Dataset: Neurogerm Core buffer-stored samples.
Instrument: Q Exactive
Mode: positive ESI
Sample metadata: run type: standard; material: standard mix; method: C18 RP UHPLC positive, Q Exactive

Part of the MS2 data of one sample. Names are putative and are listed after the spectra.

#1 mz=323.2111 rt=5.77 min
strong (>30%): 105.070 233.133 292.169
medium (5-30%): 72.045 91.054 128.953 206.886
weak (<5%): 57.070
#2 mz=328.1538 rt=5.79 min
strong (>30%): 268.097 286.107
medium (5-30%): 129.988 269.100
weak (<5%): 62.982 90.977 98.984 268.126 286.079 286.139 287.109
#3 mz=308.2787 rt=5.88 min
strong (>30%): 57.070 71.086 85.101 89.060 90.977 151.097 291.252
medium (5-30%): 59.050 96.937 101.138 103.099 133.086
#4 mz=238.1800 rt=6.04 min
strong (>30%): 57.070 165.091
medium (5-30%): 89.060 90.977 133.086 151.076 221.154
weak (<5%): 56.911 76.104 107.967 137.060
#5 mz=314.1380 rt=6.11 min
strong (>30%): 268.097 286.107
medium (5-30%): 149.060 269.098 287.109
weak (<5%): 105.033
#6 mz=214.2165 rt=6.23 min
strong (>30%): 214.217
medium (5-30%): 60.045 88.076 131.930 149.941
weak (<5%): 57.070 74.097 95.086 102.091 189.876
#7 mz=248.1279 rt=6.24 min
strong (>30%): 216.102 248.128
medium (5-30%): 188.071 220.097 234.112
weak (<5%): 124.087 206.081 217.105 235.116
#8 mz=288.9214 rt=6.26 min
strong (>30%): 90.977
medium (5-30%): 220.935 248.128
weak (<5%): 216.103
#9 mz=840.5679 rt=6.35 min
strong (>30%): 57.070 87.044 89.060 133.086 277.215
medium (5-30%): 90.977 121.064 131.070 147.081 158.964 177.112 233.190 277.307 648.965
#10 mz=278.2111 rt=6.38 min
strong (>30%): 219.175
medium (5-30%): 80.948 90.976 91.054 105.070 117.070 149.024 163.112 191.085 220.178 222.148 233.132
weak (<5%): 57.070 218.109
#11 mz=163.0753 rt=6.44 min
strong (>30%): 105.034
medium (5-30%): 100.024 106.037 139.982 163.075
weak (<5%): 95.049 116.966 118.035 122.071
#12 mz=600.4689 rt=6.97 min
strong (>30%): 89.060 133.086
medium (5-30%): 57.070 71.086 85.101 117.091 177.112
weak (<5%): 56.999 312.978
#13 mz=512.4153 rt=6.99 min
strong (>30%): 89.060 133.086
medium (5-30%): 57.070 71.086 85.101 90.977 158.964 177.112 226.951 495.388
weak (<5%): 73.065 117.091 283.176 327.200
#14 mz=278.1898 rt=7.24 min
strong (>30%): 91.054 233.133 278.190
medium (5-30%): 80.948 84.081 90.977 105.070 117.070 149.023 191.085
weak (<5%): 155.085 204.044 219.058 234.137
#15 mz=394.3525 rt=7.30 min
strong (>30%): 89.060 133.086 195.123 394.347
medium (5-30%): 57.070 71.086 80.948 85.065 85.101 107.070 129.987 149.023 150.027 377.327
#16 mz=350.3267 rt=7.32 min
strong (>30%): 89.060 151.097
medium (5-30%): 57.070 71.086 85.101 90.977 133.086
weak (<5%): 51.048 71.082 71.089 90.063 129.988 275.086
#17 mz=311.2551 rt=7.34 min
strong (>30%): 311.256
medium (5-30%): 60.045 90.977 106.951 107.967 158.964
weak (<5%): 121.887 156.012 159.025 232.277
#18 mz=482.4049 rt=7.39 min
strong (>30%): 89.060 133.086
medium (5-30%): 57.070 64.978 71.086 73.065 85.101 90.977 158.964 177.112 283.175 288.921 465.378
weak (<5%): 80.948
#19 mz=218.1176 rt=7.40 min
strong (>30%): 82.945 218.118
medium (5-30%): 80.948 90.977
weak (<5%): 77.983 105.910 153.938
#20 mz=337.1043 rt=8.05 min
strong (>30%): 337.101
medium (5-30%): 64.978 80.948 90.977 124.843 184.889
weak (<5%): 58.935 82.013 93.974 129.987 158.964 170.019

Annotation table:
1 (323.2111): Best ion formula, uncertain: C21H27N2O+.
Peaks: 57.070 C4H9+ | 72.045 C3H6NO+ | 91.054 C7H7+ | 105.070 C8H9+ | 233.133 C18H17+ (C3H10N2O lost) | 292.169 C20H22NO+ (CH5N lost)
2 (328.1538): Ion C19H22NO4+, likely [M+H]+ of C19H21NO4; structure open.
Chance of each structure for C19H21NO4 [M+H]+: 46% CC(C)OC(=O)c1cc2cc3c4c(c2oc1=O)CCCN4CCC3 | 3% CCCOC(=O)c1cc2cc3c4c(c2oc1=O)CCCN4CCC3 (in silico) | 51% none of these
Peaks: 268.097 C16H14NO3+ (C3H8O lost) | 286.107 C16H16NO4+ (C3H6 lost)
3 (308.2787): Ion C16H38NO4+, likely [M+NH4]+ of C16H34O4; structure open. Likely class: Organooxygen compounds.
Chance of each structure for C16H34O4 [M+NH4]+: 49% 2-[2-(2-decoxyethoxy)ethoxy]ethanol, CCCCCCCCCCOCCOCCOCCO | 14% 2-[2-[2-(8-methylnonoxy)ethoxy]ethoxy]ethanol, CC(C)CCCCCCCOCCOCCOCCO | 6% 2-[2-[2-(3-methylnonoxy)ethoxy]ethoxy]ethanol, CCCCCCC(C)CCOCCOCCOCCO | 4% 2-[2-[2-(7-methylnonoxy)ethoxy]ethoxy]ethanol, CCC(C)CCCCCCOCCOCCOCCO | 27% none of these
Peaks: 57.070 C4H9+ | 59.050 C3H7O+ | 71.086 C5H11+ | 85.101 C6H13+ | 151.097 C6H15O4+ | 291.252 C16H35O4+ (NH3 lost)
4 (238.1800): Ion formula C14H24NO2+; adduct and structure open.
Peaks: 57.070 C4H9+ | 137.060 C8H9O2+ | 151.076 C9H11O2+ (C5H13N lost) | 165.091 C10H13O2+ (C4H11N lost) | 221.154 C14H21O2+ (NH3 lost)
5 (314.1380): C18H19NO4, seen as [M+H]+; assigned to Coumarin 314, CCOC(=O)c1cc2cc3c4c(c2oc1=O)CCCN4CCC3. Likely class: Coumarins and derivatives.
Chance of each structure for C18H19NO4 [M+H]+: 95% Coumarin 314, CCOC(=O)c1cc2cc3c4c(c2oc1=O)CCCN4CCC3 | 5% none of these
Peaks: 149.060 C9H9O2+ | 268.097 C16H14NO3+ (C2H6O lost) | 286.107 C16H16NO4+ (C2H4 lost)
6 (214.2165): Ion C13H28NO+, likely [M+H]+ of C13H27NO; structure open.
Chance of each structure for C13H27NO [M+H]+: 19% N-(9-methyldecyl)acetamide, CC(=O)NCCCCCCCCC(C)C | 3% N-undecylacetamide, CCCCCCCCCCCNC(C)=O (in silico) | 78% none of these
Peaks: 57.070 C4H9+ | 60.045 C2H6NO+ | 74.097 C4H12N+ | 88.076 C4H10NO+ | 95.086 C7H11+ | 102.091 C5H12NO+ | 214.217 precursor
7 (248.1279): Ion C14H18NO3+, likely [M+H]+ of C14H17NO3; structure open.
Peaks: 188.071 C11H10NO2+ (C3H8O lost) | 206.081 C11H12NO3+ (C3H6 lost) | 216.102 C13H14NO2+ (CH4O lost) | 220.097 C12H14NO3+ (C2H4 lost) | 234.112 C13H16NO3+ (CH2 lost) | 248.128 precursor
8 (288.9214): Unassigned.
9 (840.5679): Ion C42H82NO15+, likely [M+NH4]+ of C42H78O15; structure open. Likely class: Benzene and substituted derivatives.
Chance of each structure for C42H78O15 [M+NH4]+: 55% Triton X-100.14, CC(C)(C)CC(C)(C)c1ccc(OCCOCCOCCOCCOCCOCCOCCOCCOCCOCCOCCOCCOCCOCCO)cc1 | 3% CCCCCCCCc1ccc(OCCOCCOCCOCCOCCOCCOCCOCCOCCOCCOCCOCCOCCOCCO)cc1 | 42% none of these
Peaks: 57.070 C4H9+ | 87.044 C4H7O2+ | 89.060 C4H9O2+ | 121.064 C8H9O+ | 131.070 C6H11O3+ | 133.086 C6H13O3+ | 147.081 C10H11O+ | 177.112 C8H17O4+ | 233.190 C16H25O+ | 277.215 C18H29O2+
10 (278.2111): Ion formula C17H28NO2+; adduct and structure open.
Peaks: 57.070 C4H9+ | 91.054 C7H7+ | 105.070 C8H9+ | 117.070 C9H9+ | 163.112 C11H15O+ | 219.175 C15H23O+ (C2H5NO lost) | 222.148 C13H20NO2+ (C4H8 lost)
11 (163.0753): Ion formula C10H11O2+; adduct and structure open.
Chance of each structure: 5% 3-hydroxypropyl benzoate, O=C(OCCCO)c1ccccc1 as [M+H-H2O]+ | 5% Benzoylacetone, CC(=O)CC(=O)c1ccccc1 as [M+H]+ | 4% Allyl benzoate, C=CCOC(=O)c1ccccc1 as [M+H]+ | 86% none of these
Peaks: 105.034 C7H5O+ (C3H6O lost) | 163.075 precursor
12 (600.4689): [M+NH4]+, C30H62O10, O(CCOCCOCCOCCOCCO)CCOCCOCCOCCOCCCCCCCCCCCC, Polidocanol [level 2] Chain, branch and double-bond positions are not determined. Compound class: Organic oxygen compounds > Organooxygen compounds.
Peaks: 57.070 C4H9+ | 71.086 C5H11+ | 85.101 C6H13+ | 89.060 C4H9O2+ | 117.091 C6H13O2+ | 133.086 C6H13O3+ | 177.112 C8H17O4+
13 (512.4153): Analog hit: Polidocanol | CCCCCCCCCCCCOCCOCCOCCOCCOCCOCCOCCOCCOCCO | [M+NH4]+ | delta -88.0524 | -C4H8O2. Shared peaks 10, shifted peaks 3. Likely C26H54O8, observed as [M+NH4]+. The scaffold is a hypothesis.
Peaks: 57.070 C4H9+ | 71.086 C5H11+ | 73.065 C4H9O+ | 85.101 C6H13+ | 89.060 C4H9O2+ | 117.091 C6H13O2+ | 133.086 C6H13O3+ | 177.112 C8H17O4+ | 283.176 C12H27O7+ | 327.200 C14H31O8+ | 495.388 C26H55O8+ (NH3 lost)
14 (278.1898): Ion formula C20H24N+; adduct and structure open. Likely class: Dibenzocycloheptenes.
Peaks: 84.081 C5H10N+ | 91.054 C7H7+ | 105.070 C8H9+ | 117.070 C9H9+ | 155.085 C12H11+ | 191.085 C15H11+ (C5H13N lost) | 233.133 C18H17+ (C2H7N lost) | 278.190 precursor
15 (394.3525): Ion C21H48NO5+, likely [M+NH4]+ of C21H44O5; structure open. Likely class: Organooxygen compounds.
Chance of each structure for C21H44O5 [M+NH4]+: 30% 2-[2-[2-(2-tridecoxyethoxy)ethoxy]ethoxy]ethanol, CCCCCCCCCCCCCOCCOCCOCCOCCO | 5% 2-[2-[2-[2-(11-methyldodecoxy)ethoxy]ethoxy]ethoxy]ethanol, CC(C)CCCCCCCCCCOCCOCCOCCOCCO | 65% none of these
Peaks: 57.070 C4H9+ | 71.086 C5H11+ | 85.065 C5H9O+ | 85.101 C6H13+ | 107.070 C4H11O3+ | 195.123 C8H19O5+ | 377.327 C21H45O5+ (NH3 lost)
16 (350.3267): Ion C19H44NO4+, likely [M+NH4]+ of C19H40O4; structure open. Likely class: Organooxygen compounds.
Chance of each structure for C19H40O4 [M+NH4]+: 50% 2-[2-(2-tridecoxyethoxy)ethoxy]ethanol, CCCCCCCCCCCCCOCCOCCOCCO | 9% 2-[2-(2-tridecan-2-yloxyethoxy)ethoxy]ethanol, CCCCCCCCCCCC(C)OCCOCCOCCO | 41% none of these
Peaks: 57.070 C4H9+ | 71.086 C5H11+ | 85.101 C6H13+ | 151.097 C6H15O4+
17 (311.2551): Not annotated.
18 (482.4049): Ion C25H56NO7+, likely [M+NH4]+ of C25H52O7; structure open. Likely class: Organooxygen compounds.
Chance of each structure for C25H52O7 [M+NH4]+: 30% CCCCCCCCCCCCCOCCOCCOCCOCCOCCOCCO | 11% CC(C)CCCCCCCCCCOCCOCCOCCOCCOCCOCCO | 59% none of these
Peaks: 57.070 C4H9+ | 71.086 C5H11+ | 73.065 C4H9O+ | 85.101 C6H13+ | 283.175 C12H27O7+ | 465.378 C25H53O7+ (NH3 lost)
19 (218.1176): Unassigned.
20 (337.1043): Not annotated.
